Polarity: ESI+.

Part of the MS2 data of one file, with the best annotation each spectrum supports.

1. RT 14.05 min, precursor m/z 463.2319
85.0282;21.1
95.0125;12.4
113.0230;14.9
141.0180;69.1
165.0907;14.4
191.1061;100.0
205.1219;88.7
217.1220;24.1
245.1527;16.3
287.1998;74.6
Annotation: Ion formula C25H35O8+; adduct and structure open.
Peaks: 287.1998 = C19H27O2+; 245.1527 = C16H21O2+; 217.1220 = C14H17O2+; 205.1219 = C13H17O2+; 191.1061 = C12H15O2+; 165.0907 = C10H13O2+; 141.0180 = C6H5O4+; 113.0230 = C5H5O3+; 95.0125 = C5H3O2+; 85.0282 = C4H5O2+

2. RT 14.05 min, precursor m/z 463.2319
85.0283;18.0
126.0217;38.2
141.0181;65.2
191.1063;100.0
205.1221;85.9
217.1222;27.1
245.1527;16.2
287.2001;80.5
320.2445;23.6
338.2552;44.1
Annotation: Ion formula C25H35O8+; adduct and structure open.
Peaks: 287.2001 = C19H27O2+; 245.1527 = C16H21O2+; 217.1222 = C14H17O2+; 205.1221 = C13H17O2+; 191.1063 = C12H15O2+; 141.0181 = C6H5O4+; 85.0283 = C4H5O2+

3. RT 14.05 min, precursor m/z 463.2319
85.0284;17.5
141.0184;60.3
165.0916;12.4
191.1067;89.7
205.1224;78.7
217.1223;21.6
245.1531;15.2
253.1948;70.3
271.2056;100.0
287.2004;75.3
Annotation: Ion formula C25H35O8+; adduct and structure open.
Peaks: 287.2004 = C19H27O2+; 271.2056 = C19H27O+; 253.1948 = C19H25+; 245.1531 = C16H21O2+; 217.1223 = C14H17O2+; 205.1224 = C13H17O2+; 191.1067 = C12H15O2+; 165.0916 = C10H13O2+; 141.0184 = C6H5O4+; 85.0284 = C4H5O2+

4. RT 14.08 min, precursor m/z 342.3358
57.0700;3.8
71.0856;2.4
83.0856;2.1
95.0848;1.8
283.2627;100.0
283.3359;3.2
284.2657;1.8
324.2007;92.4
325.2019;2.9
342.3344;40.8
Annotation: Ion formula C21H44NO2+; adduct and structure open.
Peaks: 342.3344 = C21H44NO2+ (precursor); 283.2627 = C18H35O2+ (C3H9N lost)

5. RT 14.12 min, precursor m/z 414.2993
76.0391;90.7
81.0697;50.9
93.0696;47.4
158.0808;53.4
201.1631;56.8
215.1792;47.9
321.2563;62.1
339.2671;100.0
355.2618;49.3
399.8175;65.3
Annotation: [M+H-2H2O]+ of Glycoursodeoxycholic acid (C26H43NO5); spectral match. CC(CCC(=O)NCC(=O)O)C1CCC2C3C(O)CC4CC(O)CCC4(C)C3CCC12C. Compound class: Lipids and lipid-like molecules / Steroids and steroid derivatives.
Peaks: 339.2671 = C24H35O+ (C2H5NO2 lost); 321.2563 = C24H33+ (C2H7NO3 lost); 215.1792 = C16H23+; 201.1631 = C15H21+; 158.0808 = C7H12NO3+ (piece *C(C)CCC(=O)NCC(=O)O); 93.0696 = C7H9+; 81.0697 = C6H9+; 76.0391 = C2H6NO2+

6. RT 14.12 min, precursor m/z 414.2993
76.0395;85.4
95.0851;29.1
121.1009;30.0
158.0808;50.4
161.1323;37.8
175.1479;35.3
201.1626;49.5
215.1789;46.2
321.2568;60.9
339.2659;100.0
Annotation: Putatively Glycoursodeoxycholic acid (C26H43NO5, [M+H-2H2O]+): O=C(CCC(C)C1CCC2C3C(O)CC4CC(O)CCC4(C)C3CCC12C)NCC(=O)O. Belongs to Steroids and steroid derivatives.
Peaks: 321.2568 = C24H33+ (C2H7NO3 lost); 215.1789 = C16H23+; 175.1479 = C13H19+; 161.1323 = C12H17+; 158.0808 = C7H12NO3+ (piece *C(C)CCC(=O)NCC(=O)O); 121.1009 = C9H13+; 95.0851 = C7H11+; 76.0395 = C2H6NO2+

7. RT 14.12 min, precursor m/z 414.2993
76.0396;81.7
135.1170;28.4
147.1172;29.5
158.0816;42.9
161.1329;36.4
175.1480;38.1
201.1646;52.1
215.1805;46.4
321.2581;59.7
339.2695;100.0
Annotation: Putatively Glycoursodeoxycholic acid (C26H43NO5, [M+H-2H2O]+): CC(CCC(=O)NCC(=O)O)C1CCC2C3C(O)CC4CC(O)CCC4(C)C3CCC12C. (Steroids and steroid derivatives).
Peaks: 339.2695 = C24H35O+ (C2H5NO2 lost); 321.2581 = C24H33+ (C2H7NO3 lost); 201.1646 = C15H21+; 175.1480 = C13H19+; 161.1329 = C12H17+; 158.0816 = C7H12NO3+ (piece *C(C)CCC(=O)NCC(=O)O); 147.1172 = C11H15+; 135.1170 = C10H15+; 76.0396 = C2H6NO2+

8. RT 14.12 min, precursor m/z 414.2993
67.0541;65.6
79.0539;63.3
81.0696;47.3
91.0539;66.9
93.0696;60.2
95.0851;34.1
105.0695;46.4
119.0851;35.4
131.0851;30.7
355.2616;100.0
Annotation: Ion formula C26H40NO3+; adduct and structure open.
Peaks: 355.2616 = C24H35O2+ (C2H5NO lost); 131.0851 = C10H11+; 119.0851 = C9H11+; 105.0695 = C8H9+; 95.0851 = C7H11+; 93.0696 = C7H9+; 91.0539 = C7H7+; 81.0696 = C6H9+; 79.0539 = C6H7+; 67.0541 = C5H7+

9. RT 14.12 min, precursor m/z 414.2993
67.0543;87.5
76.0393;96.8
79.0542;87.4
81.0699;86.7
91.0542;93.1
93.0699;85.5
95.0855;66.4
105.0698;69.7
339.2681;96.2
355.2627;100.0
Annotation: Likely formula C26H43NO5 ([M+H-2H2O]+, ion C26H40NO3+).
Peaks: 355.2627 = C24H35O2+ (C2H5NO lost); 339.2681 = C24H35O+ (C2H5NO2 lost); 105.0698 = C8H9+; 95.0855 = C7H11+; 93.0699 = C7H9+; 91.0542 = C7H7+; 81.0699 = C6H9+; 79.0542 = C6H7+; 76.0393 = C2H6NO2+; 67.0543 = C5H7+

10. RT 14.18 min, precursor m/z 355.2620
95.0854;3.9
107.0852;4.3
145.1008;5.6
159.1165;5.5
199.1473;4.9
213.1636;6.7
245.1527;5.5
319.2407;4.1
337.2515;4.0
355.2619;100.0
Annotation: Ion formula C24H35O2+; adduct and structure open. Likely class: Steroids and steroid derivatives.
Peaks: 355.2619 = C24H35O2+ (precursor); 337.2515 = C24H33O+ (H2O lost); 319.2407 = C24H31+ (2 H2O lost); 245.1527 = C16H21O2+; 213.1636 = C16H21+; 199.1473 = C15H19+; 159.1165 = C12H15+; 145.1008 = C11H13+; 107.0852 = C8H11+; 95.0854 = C7H11+

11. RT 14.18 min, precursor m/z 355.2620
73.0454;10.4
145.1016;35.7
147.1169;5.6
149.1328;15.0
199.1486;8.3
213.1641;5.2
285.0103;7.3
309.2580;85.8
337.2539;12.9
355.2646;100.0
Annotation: Ion formula C24H35O2+; adduct and structure open. Likely class: Steroids and steroid derivatives.
Peaks: 355.2646 = C24H35O2+ (precursor); 337.2539 = C24H33O+ (H2O lost); 309.2580 = C23H33+ (CH2O2 lost); 213.1641 = C16H21+; 199.1486 = C15H19+; 149.1328 = C11H17+; 147.1169 = C11H15+; 145.1016 = C11H13+

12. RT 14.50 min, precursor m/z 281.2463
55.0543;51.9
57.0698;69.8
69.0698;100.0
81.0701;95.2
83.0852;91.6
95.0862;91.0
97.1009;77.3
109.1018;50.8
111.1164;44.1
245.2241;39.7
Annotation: Ion formula C18H33O2+; adduct and structure open. Likely class: Fatty Acyls.
Peaks: 111.1164 = C8H15+; 109.1018 = C8H13+; 97.1009 = C7H13+; 95.0862 = C7H11+; 83.0852 = C6H11+; 81.0701 = C6H9+; 69.0698 = C5H9+; 57.0698 = C4H9+; 55.0543 = C4H7+

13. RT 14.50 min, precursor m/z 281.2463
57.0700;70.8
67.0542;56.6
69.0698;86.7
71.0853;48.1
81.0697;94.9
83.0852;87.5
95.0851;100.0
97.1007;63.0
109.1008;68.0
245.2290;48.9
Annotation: Ion formula C18H33O2+; adduct and structure open. Likely class: Fatty Acyls.
Peaks: 109.1008 = C8H13+; 97.1007 = C7H13+; 95.0851 = C7H11+; 83.0852 = C6H11+; 81.0697 = C6H9+; 71.0853 = C5H11+; 69.0698 = C5H9+; 67.0542 = C5H7+; 57.0700 = C4H9+

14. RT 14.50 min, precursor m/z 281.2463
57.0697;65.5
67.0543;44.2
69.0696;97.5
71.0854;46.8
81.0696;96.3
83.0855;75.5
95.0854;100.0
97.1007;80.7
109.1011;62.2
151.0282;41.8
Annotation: Ion formula C18H33O2+; adduct and structure open.
Peaks: 109.1011 = C8H13+; 97.1007 = C7H13+; 95.0854 = C7H11+; 83.0855 = C6H11+; 81.0696 = C6H9+; 71.0854 = C5H11+; 69.0696 = C5H9+; 67.0543 = C5H7+; 57.0697 = C4H9+

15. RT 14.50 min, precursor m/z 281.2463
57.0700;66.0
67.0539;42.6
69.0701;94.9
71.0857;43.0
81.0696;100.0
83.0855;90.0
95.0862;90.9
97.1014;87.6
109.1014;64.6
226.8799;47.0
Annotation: Ion formula C18H33O2+; adduct and structure open.
Peaks: 109.1014 = C8H13+; 97.1014 = C7H13+; 95.0862 = C7H11+; 83.0855 = C6H11+; 81.0696 = C6H9+; 71.0857 = C5H11+; 69.0701 = C5H9+; 67.0539 = C5H7+; 57.0700 = C4H9+

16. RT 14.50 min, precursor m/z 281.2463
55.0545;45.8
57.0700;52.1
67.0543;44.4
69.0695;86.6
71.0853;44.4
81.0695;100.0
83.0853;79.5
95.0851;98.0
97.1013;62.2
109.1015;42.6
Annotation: Ion formula C18H33O2+; adduct and structure open. Likely class: Fatty Acyls.
Peaks: 109.1015 = C8H13+; 97.1013 = C7H13+; 95.0851 = C7H11+; 83.0853 = C6H11+; 81.0695 = C6H9+; 71.0853 = C5H11+; 69.0695 = C5H9+; 67.0543 = C5H7+; 57.0700 = C4H9+; 55.0545 = C4H7+

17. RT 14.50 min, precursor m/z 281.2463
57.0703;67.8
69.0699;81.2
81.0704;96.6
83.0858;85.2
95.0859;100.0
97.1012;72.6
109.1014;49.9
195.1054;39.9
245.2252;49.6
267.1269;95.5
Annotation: Ion formula C18H33O2+; adduct and structure open.
Peaks: 109.1014 = C8H13+; 97.1012 = C7H13+; 95.0859 = C7H11+; 83.0858 = C6H11+; 81.0704 = C6H9+; 69.0699 = C5H9+; 57.0703 = C4H9+

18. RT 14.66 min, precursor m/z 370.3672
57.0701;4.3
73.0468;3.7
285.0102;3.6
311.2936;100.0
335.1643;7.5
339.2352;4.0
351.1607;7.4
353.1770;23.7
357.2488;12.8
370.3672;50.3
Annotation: Ion formula C23H48NO2+; adduct and structure open.
Peaks: 370.3672 = C23H48NO2+ (precursor); 311.2936 = C20H39O2+ (C3H9N lost); 57.0701 = C4H9+

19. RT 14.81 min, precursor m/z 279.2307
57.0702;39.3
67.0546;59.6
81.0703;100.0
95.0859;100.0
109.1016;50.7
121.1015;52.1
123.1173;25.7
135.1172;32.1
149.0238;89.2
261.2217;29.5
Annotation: C18H32O3, seen as [M+H-H2O]+: FA 18:2;O. (fatty acid).
Peaks: 261.2217 = C18H29O+ (H2O lost); 135.1172 = C10H15+; 123.1173 = C9H15+; 121.1015 = C9H13+; 109.1016 = C8H13+; 95.0859 = C7H11+; 81.0703 = C6H9+; 67.0546 = C5H7+; 57.0702 = C4H9+

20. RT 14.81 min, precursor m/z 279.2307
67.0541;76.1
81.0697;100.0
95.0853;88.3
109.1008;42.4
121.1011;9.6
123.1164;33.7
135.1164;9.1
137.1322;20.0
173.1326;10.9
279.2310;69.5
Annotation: Ion formula C18H31O2+; adduct and structure open. Likely class: Fatty Acyls.
Peaks: 279.2310 = C18H31O2+ (precursor); 137.1322 = C10H17+; 135.1164 = C10H15+; 123.1164 = C9H15+; 121.1011 = C9H13+; 109.1008 = C8H13+; 95.0853 = C7H11+; 81.0697 = C6H9+; 67.0541 = C5H7+
